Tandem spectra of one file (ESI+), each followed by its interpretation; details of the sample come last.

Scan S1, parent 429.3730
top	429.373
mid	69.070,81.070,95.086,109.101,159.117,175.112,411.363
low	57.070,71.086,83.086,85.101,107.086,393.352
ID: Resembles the [M+H-H2O]+ spectrum of cholestan-6-oxo-3,5-diol (LMST01010126) (CC(C)CCCC(C)C1CCC2C3CC(=O)C4(O)CC(O)CCC4(C)C3CCC12C, m/z 401.3414); the precursor differs by +C2H4. That gives C29H49O2+. It comes off at 5.9 min.
Fragment ions: 57.070 = C4H9+; 69.070 = C5H9+; 71.086 = C5H11+; 81.070 = C6H9+; 83.086 = C6H11+; 85.101 = C6H13+; 95.086 = C7H11+; 107.086 = C8H11+; 109.101 = C8H13+; 159.117 = C12H15+; 175.112 = C12H15O+; 393.352 = C29H45+; 411.363 = C29H47O+; 429.373 = C29H49O2+ precursor

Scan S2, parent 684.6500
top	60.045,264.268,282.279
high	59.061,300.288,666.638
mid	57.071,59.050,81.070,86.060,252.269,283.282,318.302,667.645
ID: Ion formula C42H86NO5+; adduct and structure open. Likely class: Sphingolipids. Estimated probability 1.00. It comes off at 6.8 min.
Fragment ions: 57.071 = C4H9+; 59.050 = C3H7O+; 60.045 = C2H6NO+; 81.070 = C6H9+; 86.060 = C4H8NO+; 252.269 = C17H34N+; 264.268 = C18H34N+; 282.279 = C18H36NO+; 318.302 = C18H40NO3+; 666.638 = C42H84NO4+

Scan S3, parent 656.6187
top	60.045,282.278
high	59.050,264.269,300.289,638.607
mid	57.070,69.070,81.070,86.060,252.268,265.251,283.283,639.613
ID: Ion formula C40H82NO5+; adduct and structure open. Likely class: Sphingolipids. Estimated probability 1.00. It comes off at 6.9 min.
Fragment ions: 57.070 = C4H9+; 59.050 = C3H7O+; 60.045 = C2H6NO+; 69.070 = C5H9+; 81.070 = C6H9+; 86.060 = C4H8NO+; 252.268 = C17H34N+; 264.269 = C18H34N+; 282.278 = C18H36NO+; 300.289 = C18H38NO2+; 638.607 = C40H80NO4+

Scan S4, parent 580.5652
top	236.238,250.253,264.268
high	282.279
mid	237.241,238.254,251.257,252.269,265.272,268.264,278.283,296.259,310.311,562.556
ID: Level 3: Cer 37:1;O2 | C37H73NO3 | [M+H]+. Sum composition; the individual chains are not resolved. It comes off at 6.3 min.
Fragment ions: 236.238 = C16H30N+; 238.254 = C16H32N+; 250.253 = C17H32N+; 252.269 = C17H34N+; 264.268 = C18H34N+; 268.264 = C17H34NO+; 278.283 = C19H36N+; 282.279 = C18H36NO+; 296.259 = C18H34NO2+; 310.311 = C20H40NO+; 562.556 = C37H72NO2+

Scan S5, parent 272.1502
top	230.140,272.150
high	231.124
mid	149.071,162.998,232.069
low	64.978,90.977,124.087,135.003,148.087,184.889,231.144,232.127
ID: Unassigned. It comes off at 7.2 min.

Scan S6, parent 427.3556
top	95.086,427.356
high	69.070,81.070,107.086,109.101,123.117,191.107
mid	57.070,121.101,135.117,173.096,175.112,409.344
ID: Ion formula C29H47O2+; adduct and structure open. Likely class: Steroids and steroid derivatives. Estimated probability 0.98. It comes off at 5.7 min.
Fragment ions: 57.070 = C4H9+; 69.070 = C5H9+; 81.070 = C6H9+; 95.086 = C7H11+; 107.086 = C8H11+; 109.101 = C8H13+; 121.101 = C9H13+; 123.117 = C9H15+; 135.117 = C10H15+; 173.096 = C12H13O+; 175.112 = C12H15O+; 191.107 = C12H15O2+; 409.344 = C29H45O+; 427.356 = C29H47O2+ precursor
Possible structures for C29H46O2 [M+H]+ (probability): 0.07 CCC(CCC(C)C1CCC2(C)C1CCC1C2CC(=O)C2=CC(=O)CCC21C)C(C)C; 0.06 CCC(CCC(C)C1CCC2C3=CC(=O)C4CC(=O)CCC4(C)C3CCC21C)C(C)C (in silico); 0.87 none of these

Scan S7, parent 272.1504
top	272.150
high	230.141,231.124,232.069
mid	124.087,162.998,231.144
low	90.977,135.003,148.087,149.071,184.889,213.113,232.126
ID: No confident match or formula. It comes off at 6.6 min.

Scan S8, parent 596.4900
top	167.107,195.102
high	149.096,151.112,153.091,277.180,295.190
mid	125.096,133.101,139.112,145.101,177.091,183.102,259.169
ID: Ion C35H66NO6+, likely [M+NH4]+ of C35H62O6; structure open. Estimated probability 0.94. It comes off at 6.1 min.
Fragment ions: 125.096 = C8H13O+; 133.101 = C10H13+; 139.112 = C9H15O+; 145.101 = C11H13+; 149.096 = C10H13O+; 151.112 = C10H15O+; 153.091 = C9H13O2+; 167.107 = C10H15O2+; 177.091 = C11H13O2+; 183.102 = C10H15O3+; 195.102 = C11H15O3+; 259.169 = C17H23O2+; 277.180 = C17H25O3+; 295.190 = C17H27O4+

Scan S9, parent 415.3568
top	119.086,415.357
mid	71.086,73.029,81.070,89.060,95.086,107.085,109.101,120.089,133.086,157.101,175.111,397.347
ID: Ion C28H47O2+, likely [M+H]+ of C28H46O2; structure open. Likely class: Steroids and steroid derivatives. Estimated probability 0.94. It comes off at 5.7 min.
Fragment ions: 71.086 = C5H11+; 73.029 = C3H5O2+; 81.070 = C6H9+; 95.086 = C7H11+; 107.085 = C8H11+; 109.101 = C8H13+; 119.086 = C9H11+; 157.101 = C12H13+; 175.111 = C12H15O+; 397.347 = C28H45O+; 415.357 = C28H47O2+ precursor
Possible structures for C28H46O2 [M+H]+ (probability): 0.04 7-Ketocampesterol, CC(C)C(C)CCC(C)C1CCC2C3C(=O)C=C4CC(O)CCC4(C)C3CCC12C; 0.04 CCC(CCCC1CCC2C3C(=O)C=C4CC(O)CCC4(C)C3CCC12C)C(C)C; 0.04 CC(C)C(C)CCC(C)C1CCC2C3C(C=O)=C4CC(O)CCC4(C)C3CCC12C; 0.88 none of these

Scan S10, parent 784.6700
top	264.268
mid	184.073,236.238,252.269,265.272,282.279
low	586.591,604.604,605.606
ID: HexCer 18:1;O2/22:0, C46H89NO8, [M+H]+; hexosylceramide by its class-specific fragments. It comes off at 6.3 min.
Fragment ions: 236.238 = C16H30N+; 252.269 = C17H34N+; 264.268 = C18H34N+; 282.279 = C18H36NO+

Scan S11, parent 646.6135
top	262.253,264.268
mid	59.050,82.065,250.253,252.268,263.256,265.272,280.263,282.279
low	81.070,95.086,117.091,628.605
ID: Fragments are those of a ceramide. Mass fits Cer 42:3;O2, C42H79NO3, as [M+H]+. Only the total of carbons and double bonds is known. It comes off at 7.0 min.
Fragment ions: 59.050 = C3H7O+; 82.065 = C5H8N+; 95.086 = C7H11+; 250.253 = C17H32N+; 252.268 = C17H34N+; 262.253 = C18H32N+; 264.268 = C18H34N+; 280.263 = C18H34NO+; 282.279 = C18H36NO+

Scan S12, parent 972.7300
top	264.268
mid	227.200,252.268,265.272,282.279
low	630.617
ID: Ion C54H102NO13+, likely [M+H]+ of C54H101NO13; structure open. Estimated probability 0.97. It comes off at 6.3 min.
Fragment ions: 227.200 = C14H27O2+; 252.268 = C17H34N+; 264.268 = C18H34N+; 282.279 = C18H36NO+; 630.617 = C42H80NO2+

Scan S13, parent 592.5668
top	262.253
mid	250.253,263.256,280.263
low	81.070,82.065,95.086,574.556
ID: Ion C38H74NO3+, likely [M+H]+ of C38H73NO3; structure open. Likely class: Fatty Acyls. Estimated probability 0.97. It comes off at 5.7 min.
Fragment ions: 82.065 = C5H8N+; 250.253 = C17H32N+; 262.253 = C18H32N+; 280.263 = C18H34NO+

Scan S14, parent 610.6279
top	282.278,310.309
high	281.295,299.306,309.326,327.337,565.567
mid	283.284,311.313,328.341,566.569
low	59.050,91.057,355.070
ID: Not annotated. It comes off at 7.0 min.

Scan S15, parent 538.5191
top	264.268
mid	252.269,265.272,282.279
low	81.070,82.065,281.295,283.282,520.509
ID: Cer 18:1;O2/16:0, C34H67NO3, [M+H]+; ceramide by its class-specific fragments. Double-bond positions are not determined. It comes off at 7.0 min.
Fragment ions: 252.269 = C17H34N+; 264.268 = C18H34N+; 282.279 = C18H36NO+

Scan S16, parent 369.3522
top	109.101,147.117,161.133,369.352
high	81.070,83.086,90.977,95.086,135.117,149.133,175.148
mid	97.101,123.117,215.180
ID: Ion formula C27H45+; adduct and structure open. Likely class: Steroids and steroid derivatives. Estimated probability 1.00. It comes off at 6.7 min.
Fragment ions: 81.070 = C6H9+; 83.086 = C6H11+; 95.086 = C7H11+; 97.101 = C7H13+; 109.101 = C8H13+; 123.117 = C9H15+; 135.117 = C10H15+; 147.117 = C11H15+; 149.133 = C11H17+; 161.133 = C12H17+; 175.148 = C13H19+; 215.180 = C16H23+; 369.352 = C27H45+ precursor

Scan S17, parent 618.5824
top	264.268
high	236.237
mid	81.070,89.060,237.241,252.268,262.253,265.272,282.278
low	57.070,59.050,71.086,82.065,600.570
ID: Cer 40:3;O2, C40H75NO3, [M+H]+; ceramide by its class-specific fragments. It comes off at 5.7 min.
Fragment ions: 57.070 = C4H9+; 59.050 = C3H7O+; 71.086 = C5H11+; 81.070 = C6H9+; 82.065 = C5H8N+; 236.237 = C16H30N+; 252.268 = C17H34N+; 262.253 = C18H32N+; 264.268 = C18H34N+; 282.278 = C18H36NO+; 600.570 = C40H74NO2+

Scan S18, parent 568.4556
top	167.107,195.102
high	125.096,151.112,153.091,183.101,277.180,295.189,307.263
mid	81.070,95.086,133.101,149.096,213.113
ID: Ion C33H62NO6+, likely [M+NH4]+ of C33H58O6; structure open. Estimated probability 0.96. It comes off at 5.8 min.
Fragment ions: 81.070 = C6H9+; 95.086 = C7H11+; 125.096 = C8H13O+; 133.101 = C10H13+; 149.096 = C10H13O+; 151.112 = C10H15O+; 153.091 = C9H13O2+; 167.107 = C10H15O2+; 183.101 = C10H15O3+; 195.102 = C11H15O3+; 213.113 = C11H17O4+; 277.180 = C17H25O3+; 295.189 = C17H27O4+; 307.263 = C20H35O2+

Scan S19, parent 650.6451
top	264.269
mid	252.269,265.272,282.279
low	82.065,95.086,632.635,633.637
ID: Head-group and chain ions give ceramide: Cer 18:1;O2/24:0, C42H83NO3, [M+H]+. It comes off at 6.1 min.
Fragment ions: 82.065 = C5H8N+; 252.269 = C17H34N+; 264.269 = C18H34N+; 282.279 = C18H36NO+; 632.635 = C42H82NO2+

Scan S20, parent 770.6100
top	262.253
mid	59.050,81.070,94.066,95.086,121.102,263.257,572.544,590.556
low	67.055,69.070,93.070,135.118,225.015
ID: Lipid HexCer 38:2;O3 (C44H83NO9, [M+H]+); chains and positions are not fixed. Estimated probability 0.94. It comes off at 6.7 min.
Fragment ions: 59.050 = C3H7O+; 81.070 = C6H9+; 94.066 = C6H8N+; 95.086 = C7H11+; 121.102 = C9H13+; 262.253 = C18H32N+; 572.544 = C38H70NO2+

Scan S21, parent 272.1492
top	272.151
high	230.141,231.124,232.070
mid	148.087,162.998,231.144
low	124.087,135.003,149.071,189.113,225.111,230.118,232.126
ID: No confident match or formula. It comes off at 6.8 min.

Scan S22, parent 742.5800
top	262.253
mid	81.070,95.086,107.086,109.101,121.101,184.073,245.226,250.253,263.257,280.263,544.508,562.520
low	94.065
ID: Lipid HexCer 36:2;O3 (C42H79NO9, [M+H]+); chains and positions are not fixed. Estimated probability 0.94. It comes off at 6.2 min.
Fragment ions: 81.070 = C6H9+; 94.065 = C6H8N+; 95.086 = C7H11+; 107.086 = C8H11+; 109.101 = C8H13+; 121.101 = C9H13+; 184.073 = C9H12O4+•; 245.226 = C18H29+; 250.253 = C17H32N+; 262.253 = C18H32N+; 280.263 = C18H34NO+; 544.508 = C36H66NO2+; 562.520 = C36H68NO3+

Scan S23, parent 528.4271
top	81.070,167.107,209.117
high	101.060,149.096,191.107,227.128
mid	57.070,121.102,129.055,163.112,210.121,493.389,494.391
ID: Ion C30H58NO6+, likely [M+NH4]+ of C30H54O6; structure open. Estimated probability 0.96. It comes off at 5.7 min.
Fragment ions: 57.070 = C4H9+; 81.070 = C6H9+; 101.060 = C5H9O2+; 121.102 = C9H13+; 129.055 = C6H9O3+; 149.096 = C10H13O+; 163.112 = C11H15O+; 167.107 = C10H15O2+; 191.107 = C12H15O2+; 209.117 = C12H17O3+; 227.128 = C12H19O4+; 493.389 = C30H53O5+

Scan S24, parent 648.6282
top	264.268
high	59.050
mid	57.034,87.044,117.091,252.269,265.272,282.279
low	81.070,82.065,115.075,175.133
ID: Cer 18:1;O2/24:1, C42H81NO3, [M+H]+; ceramide by its class-specific fragments. It comes off at 6.9 min.
Fragment ions: 57.034 = C3H5O+; 59.050 = C3H7O+; 87.044 = C4H7O2+; 115.075 = C6H11O2+; 117.091 = C6H13O2+; 252.269 = C17H34N+; 264.268 = C18H34N+; 282.279 = C18H36NO+

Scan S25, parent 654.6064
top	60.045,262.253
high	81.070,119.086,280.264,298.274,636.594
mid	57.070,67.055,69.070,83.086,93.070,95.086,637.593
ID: Ion C40H80NO5+, likely [M+H]+ of C40H79NO5; structure open. Likely class: Sphingolipids. Estimated probability 0.99. It comes off at 6.0 min.
Fragment ions: 57.070 = C4H9+; 60.045 = C2H6NO+; 67.055 = C5H7+; 69.070 = C5H9+; 81.070 = C6H9+; 83.086 = C6H11+; 93.070 = C7H9+; 95.086 = C7H11+; 119.086 = C9H11+; 262.253 = C18H32N+; 280.264 = C18H34NO+; 298.274 = C18H36NO2+; 636.594 = C40H78NO4+

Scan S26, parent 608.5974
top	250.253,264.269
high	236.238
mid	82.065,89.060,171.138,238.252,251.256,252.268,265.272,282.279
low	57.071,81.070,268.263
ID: ceramide; Cer 39:1;O2; C39H77NO3; [M+H]+. It comes off at 5.9 min.
Fragment ions: 57.071 = C4H9+; 81.070 = C6H9+; 82.065 = C5H8N+; 171.138 = C10H19O2+; 236.238 = C16H30N+; 238.252 = C16H32N+; 250.253 = C17H32N+; 252.268 = C17H34N+; 264.269 = C18H34N+; 268.263 = C17H34NO+; 282.279 = C18H36NO+

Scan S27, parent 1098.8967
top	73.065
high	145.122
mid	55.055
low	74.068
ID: No confident match or formula. It comes off at 6.3 min.

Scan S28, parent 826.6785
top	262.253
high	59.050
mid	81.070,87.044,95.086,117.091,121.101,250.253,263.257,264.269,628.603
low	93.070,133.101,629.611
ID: Ion C48H92NO9+, likely [M+H]+ of C48H91NO9; structure open. Estimated probability 0.93. It comes off at 6.2 min.
Fragment ions: 59.050 = C3H7O+; 81.070 = C6H9+; 87.044 = C4H7O2+; 93.070 = C7H9+; 95.086 = C7H11+; 117.091 = C6H13O2+; 121.101 = C9H13+; 133.101 = C10H13+; 250.253 = C17H32N+; 262.253 = C18H32N+; 264.269 = C18H34N+; 628.603 = C42H78NO2+; 629.611 = C39H81O5+

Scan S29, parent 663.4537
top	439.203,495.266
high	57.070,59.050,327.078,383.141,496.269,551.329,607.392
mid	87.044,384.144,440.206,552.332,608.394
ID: [M+H]+ of C42H63O4P. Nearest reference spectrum Tris(2,4-di-tert-butylphenyl)phosphate, CC(C)(C)c1ccc(OP(=O)(Oc2ccc(C(C)(C)C)cc2C(C)(C)C)Oc2ccc(C(C)(C)C)cc2C(C)(C)C)c(C(C)(C)C)c1; the fit is partial, so an isomer is as likely. It comes off at 7.2 min.
Fragment ions: 327.078 = C18H16O4P+; 383.141 = C22H24O4P+; 439.203 = C26H32O4P+; 495.266 = C30H40O4P+; 551.329 = C34H48O4P+; 607.392 = C38H56O4P+

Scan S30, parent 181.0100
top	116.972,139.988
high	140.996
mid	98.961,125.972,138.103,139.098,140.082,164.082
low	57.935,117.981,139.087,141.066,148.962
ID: No confident match or formula. It comes off at 6.5 min.

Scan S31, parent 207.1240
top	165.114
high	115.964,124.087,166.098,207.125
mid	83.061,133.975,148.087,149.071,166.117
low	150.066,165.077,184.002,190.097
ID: Ion formula C10H15N4O+; adduct and structure open. Estimated probability 0.95. It comes off at 6.3 min.
Fragment ions: 83.061 = C4H7N2+; 124.087 = C6H10N3+; 148.087 = C8H10N3+; 149.071 = C8H9N2O+; 150.066 = C7H8N3O+; 165.114 = C8H13N4+; 166.098 = C8H12N3O+; 207.125 = C10H15N4O+ precursor

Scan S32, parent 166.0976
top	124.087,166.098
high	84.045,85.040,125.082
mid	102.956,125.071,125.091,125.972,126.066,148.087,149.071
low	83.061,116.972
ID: Ion formula C8H12N3O+; adduct and structure open. Estimated probability 1.00. It comes off at 6.2 min.
Fragment ions: 83.061 = C4H7N2+; 84.045 = C4H6NO+; 85.040 = C3H5N2O+; 124.087 = C6H10N3+; 125.071 = C6H9N2O+; 126.066 = C5H8N3O+; 148.087 = C8H10N3+; 149.071 = C8H9N2O+; 166.098 = C8H12N3O+ precursor

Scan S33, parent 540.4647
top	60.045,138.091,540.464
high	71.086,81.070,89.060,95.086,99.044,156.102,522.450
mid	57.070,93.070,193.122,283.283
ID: Best ion formula, uncertain: C32H62NO5+. Another ion of the same compound would help confirm this. Estimated probability 0.52. It comes off at 5.9 min.
Fragment ions: 57.070 = C4H9+; 71.086 = C5H11+; 81.070 = C6H9+; 93.070 = C7H9+; 95.086 = C7H11+; 99.044 = C5H7O2+; 156.102 = C8H14NO2+; 193.122 = C12H17O2+; 522.450 = C32H60NO4+; 540.464 = C32H62NO5+ precursor

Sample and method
Organism or sample type: Homo sapiens
Mass spectrometer: Q Exactive
Material: feces
Time: day 4
Extract: ethanol-water (9:1)
Method: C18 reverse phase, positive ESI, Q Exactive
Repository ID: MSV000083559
